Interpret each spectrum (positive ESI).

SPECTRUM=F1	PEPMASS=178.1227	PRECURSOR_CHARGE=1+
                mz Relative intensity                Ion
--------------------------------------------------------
            79.055              0.021 C6H7+ loss of C5H9NO
           103.054              0.012 C8H7+ loss of C3H9NO
           105.070              0.167 C8H9+ loss of C3H7NO
           107.086              0.011
           119.086              0.044 C9H11+ loss of C2H5NO
           133.065              0.294 C9H9O+ loss of C2H7N
           135.081              0.172 C9H11O+ loss of C2H5N
           151.076              0.105
           176.108              0.010
           178.123              1.000        precursor
END
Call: The ion is C11H16NO+. tR 6.8 min.

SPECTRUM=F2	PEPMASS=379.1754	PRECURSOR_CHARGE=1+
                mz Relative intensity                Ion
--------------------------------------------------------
           107.086              0.323           C8H11+
           119.086              0.297           C9H11+
           157.101              0.379          C12H13+
           159.117              0.357          C12H15+
           171.117              0.387          C13H15+
           199.112              0.305         C14H15O+
           213.128              0.379         C15H17O+
           215.107              0.302        C14H15O2+
           227.106              0.335        C15H15O2+
           227.142              0.296
           241.096              0.442
           241.122              0.405        C16H17O2+
           255.138              0.515        C17H19O2+
           269.154              0.546        C18H21O2+
           273.149              0.367        C17H21O3+
           283.106              0.645
           283.134              0.386 C18H19O3+ loss of C2H8O4
           297.149              0.451 C19H21O3+ loss of CH6O4
           301.144              0.539 C18H21O4+ loss of C2H6O3
           315.131              0.477
           315.160              0.660 C19H23O4+ loss of CH2O2 + H2O
           333.170              0.444 C19H25O5+ loss of CH2O2
           343.154              0.578 C20H23O5+ loss of 2 H2O
           344.156              0.382
           347.155              0.299
           361.165              1.000 C20H25O6+ loss of H2O
           362.166              0.743
           379.175              0.988        precursor
END
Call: C20H27O7+; most likely C20H26O7 as [M+H]+. No structure assigned. tR 6.3 min.

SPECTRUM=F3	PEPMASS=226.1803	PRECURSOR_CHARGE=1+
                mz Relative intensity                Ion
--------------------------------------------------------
            79.054              0.248            C6H7+
            81.070              0.637            C6H9+
            83.086              0.081           C6H11+
            85.065              0.107           C5H9O+
            91.054              0.161            C7H7+
            93.070              1.000            C7H9+
            95.049              0.069           C6H7O+
            95.086              0.241           C7H11+
            97.065              0.089           C6H9O+
           100.076              0.115         C5H10NO+
           105.070              0.097            C8H9+
           107.086              0.253           C8H11+
           109.101              0.089           C8H13+
           111.081              0.054          C7H11O+
           114.091              0.090         C6H12NO+
           117.070              0.160            C9H9+
           121.101              0.123           C9H13+
           131.086              0.205 C10H11+ loss of C3H13NO2
           133.101              0.242 C10H13+ loss of C3H11NO2
           135.117              0.479 C10H15+ loss of C3H9NO2
           149.133              0.574 C11H17+ loss of C2H7NO2
           159.117              0.678 C12H15+ loss of CH9NO2
           176.144              0.133 C12H18N+ loss of CH6O2
           177.128              0.506 C12H17O+ loss of CH7NO
           194.154              0.087 C12H20NO+ loss of CH4O
           208.141              0.088
           208.161              0.063
           226.180              0.317        precursor
END
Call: The ion is C13H24NO2+. tR 7.8 min.

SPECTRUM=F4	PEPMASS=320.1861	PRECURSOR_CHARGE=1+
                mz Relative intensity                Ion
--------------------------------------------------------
            96.081              0.008          C6H10N+
           110.096              0.007          C7H12N+
           176.144              0.019         C12H18N+
           179.070              0.006        C10H11O3+
           190.159              0.007         C13H20N+
           202.122              0.010        C13H16NO+
           202.159              0.008         C14H20N+
           206.050              0.015
           220.134              0.011       C13H18NO2+
           221.081              0.009 C12H13O4+ loss of C6H13N
           230.154              0.098 C15H20NO+ loss of C3H6O3
           239.092              0.010
           240.139              0.010 C16H18NO+ loss of C2H8O3
           246.149              0.009 C15H20NO2+ loss of C3H6O2
           256.134              0.009 C16H18NO2+ loss of C2H8O2
           258.149              0.043 C16H20NO2+ loss of C2H6O2
           267.086              0.013
           274.148              0.007
           274.179              0.008
           276.161              0.019 C16H22NO3+ loss of C2H4O
           276.196              0.012 C17H26NO2+ loss of CO2
           285.096              0.012
           302.107              0.011
           302.141              0.026
           302.176              0.018 C18H24NO3+ loss of H2O
           303.102              0.008
           303.135              0.010
           320.186              1.000        precursor
END
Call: Tentative composition C18H26NO4+. tR 0.7 min.

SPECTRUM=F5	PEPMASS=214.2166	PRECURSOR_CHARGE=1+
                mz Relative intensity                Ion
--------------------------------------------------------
            81.070              0.137            C6H9+
            83.086              0.062           C6H11+
            85.065              0.009           C5H9O+
            85.101              0.008           C6H13+
            93.070              0.007
            95.086              0.187           C7H11+
            97.101              0.059           C7H13+
           100.112              0.018          C6H14N+
           109.101              0.087           C8H13+
           123.117              0.033
           137.132              0.006
           161.132              0.007
           169.101              0.006
           169.170              0.011
           184.206              0.006
           196.206              0.038 C13H26N+ loss of H2O
           197.117              0.006
           197.190              0.007
           214.217              1.000        precursor
END
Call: C13H28NO+; most likely C13H27NO as [M+H]+. No structure assigned. tR 8.2 min.
Structure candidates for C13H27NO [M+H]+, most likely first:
  0.23 2-aminotridec-4-en-1-ol, CCCCCCCCC=CCC(N)CO
  0.13 13-aminotridecan-2-one, CC(=O)CCCCCCCCCCCN
  0.08 11-(oxiran-2-yl)undecan-1-amine, NCCCCCCCCCCCC1CO1
  0.56 none of these

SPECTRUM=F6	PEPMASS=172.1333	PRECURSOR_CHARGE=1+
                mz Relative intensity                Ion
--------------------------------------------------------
            81.070              0.045 C6H9+ loss of C3H9NO2
            83.086              0.046 C6H11+ loss of C3H7NO2
            93.070              0.031
            95.086              0.068 C7H11+ loss of C2H7NO2
           109.101              1.000 C8H13+ loss of CH5NO2
           111.081              0.035
           119.086              0.079 C9H11+ loss of 2 H2O + NH3
           137.096              0.064 C9H13O+ loss of H2O + NH3
           155.107              0.190 C9H15O2+ loss of NH3
           172.134              0.036        precursor
END
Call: C9H18NO2+; most likely C9H14O2 as [M+NH4]+. No structure assigned. tR 5.7 min.

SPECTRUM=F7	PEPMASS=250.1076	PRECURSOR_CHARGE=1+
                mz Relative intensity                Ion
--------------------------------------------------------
            83.049              0.019           C5H7O+
            84.045              0.020          C4H6NO+
            85.029              0.019          C4H5O2+
            96.045              0.017          C5H6NO+
            97.029              0.023          C5H5O2+
            98.060              0.026          C5H8NO+
           104.071              0.015        C4H10NO2+
           111.044              0.041          C6H7O2+
           126.055              0.032         C6H8NO2+
           128.070              0.020        C6H10NO2+
           138.055              0.099         C7H8NO2+
           140.071              0.034        C7H10NO2+
           141.055              0.018          C7H9O3+
           158.081              0.020 C7H12NO3+ loss of C6H4O
           168.066              0.039 C8H10NO3+ loss of C5H6O
           182.081              0.032 C9H12NO3+ loss of C4H4O
           188.106              0.018 C12H14NO+ loss of CH2O3
           190.085              0.016
           197.081              0.013 C10H13O4+ loss of C3H3N
           200.092              0.032 C9H14NO4+ loss of C4H2
           204.102              0.045 C12H14NO2+ loss of CH2O2
           206.116              0.023
           214.107              0.014
           218.102              0.041
           232.097              0.067 C13H14NO3+ loss of H2O
           232.117              0.046
           232.135              0.025
           250.108              1.000        precursor
END
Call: The ion is C13H16NO4+. tR 1.0 min.

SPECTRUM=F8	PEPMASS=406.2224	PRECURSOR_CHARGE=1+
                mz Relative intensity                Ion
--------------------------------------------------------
            93.070              0.187            C7H9+
            95.086              0.176           C7H11+
           107.086              0.184           C8H11+
           109.065              0.158           C7H9O+
           119.086              0.161           C9H11+
           145.101              0.180          C11H13+
           171.117              0.151          C13H15+
           229.124              0.179        C15H17O2+
           241.122              0.155        C16H17O2+
           269.154              0.192        C18H21O2+
           283.169              0.233        C19H23O2+
           293.154              0.154        C20H21O2+
           297.185              0.223        C20H25O2+
           307.169              0.169 C21H23O2+ loss of CH9NO4
           311.164              0.272 C20H23O3+ loss of C2H9NO3
           325.180              0.394 C21H25O3+ loss of CH7NO3
           329.175              0.285 C20H25O4+ loss of C2H7NO2
           339.159              0.188 C21H23O4+ loss of CH9NO2
           343.154              0.188 C20H23O5+ loss of C2H9NO
           343.191              0.555 C21H27O4+ loss of CH5NO2
           353.175              0.431 C22H25O4+ loss of 2 H2O + NH3
           357.171              0.284 C21H25O5+ loss of CH7NO
           371.147              0.199
           371.185              1.000 C22H27O5+ loss of H2O + NH3
           371.224              0.197
           389.157              0.203
           389.198              0.938
           406.228              0.285
END
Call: C22H32NO6+; most likely C22H28O6 as [M+NH4]+. No structure assigned. tR 8.2 min.

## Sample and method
Source given for the study: Ocean Environmental Samples
Acquired on: Q Exactive
Method: Q Exactive
Data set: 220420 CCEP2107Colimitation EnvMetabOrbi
Keywords: Ocean
Accession: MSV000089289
